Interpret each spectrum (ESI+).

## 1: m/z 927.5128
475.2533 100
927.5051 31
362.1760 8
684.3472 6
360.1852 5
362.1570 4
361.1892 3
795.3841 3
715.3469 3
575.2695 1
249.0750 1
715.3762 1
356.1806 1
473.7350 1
Likely formula C22H36N4O6 ([2M+Na]+, ion C44H72N8NaO12+). Another ion of the same compound would help confirm this. RT 13.8 min.

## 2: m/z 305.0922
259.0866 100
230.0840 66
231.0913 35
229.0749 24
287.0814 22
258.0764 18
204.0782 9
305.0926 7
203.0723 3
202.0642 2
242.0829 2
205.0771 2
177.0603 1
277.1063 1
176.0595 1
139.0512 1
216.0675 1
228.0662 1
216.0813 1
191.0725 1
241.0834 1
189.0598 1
Likely formula C18H12N2O3 ([M+H]+, ion C18H13N2O3+). RT 13.8 min.
Fragment ions: 229.0749: C16H9N2+; 230.0840: C16H10N2+•; 231.0913: C16H11N2+; 259.0866: C17H11N2O+; 287.0814: C18H11N2O2+; 305.0926: precursor

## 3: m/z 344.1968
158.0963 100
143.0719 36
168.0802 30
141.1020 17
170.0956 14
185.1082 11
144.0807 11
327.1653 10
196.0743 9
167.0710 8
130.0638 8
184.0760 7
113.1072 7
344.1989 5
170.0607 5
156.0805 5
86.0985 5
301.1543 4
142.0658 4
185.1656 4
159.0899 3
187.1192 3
Likely formula C19H25N3O3 ([M+H]+, ion C19H26N3O3+). RT 13.8 min.
Ranked candidates for C19H25N3O3 [M+H]+: CC(C)CC(NC(=O)C1Cc2c([nH]c3ccccc23)C(C)N1)C(=O)O (in silico) (0.08); CCC(C)C(NC(=O)C1Cc2c([nH]c3ccccc23)C(C)N1)C(=O)O (in silico) (0.05); not listed (0.87)
Fragment ions: 113.1072: C6H13N2+; 141.1020: C7H13N2O+; 142.0658: C10H8N+; 144.0807: C10H10N+; 156.0805: C11H10N+; 158.0963: C11H12N+; 167.0710: C9H11O3+; 168.0802: C12H10N+; 170.0607: C11H8NO+; 170.0956: C12H12N+; 184.0760: C12H10NO+; 185.1082: C12H13N2+; 185.1656: C10H21N2O+; 301.1543: C17H21N2O3+; 344.1989: precursor

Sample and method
Source given for the study: vinegar
Instrument: Agilent 5977B,  TripleTOF5600
Material: commercial vinegar
Project: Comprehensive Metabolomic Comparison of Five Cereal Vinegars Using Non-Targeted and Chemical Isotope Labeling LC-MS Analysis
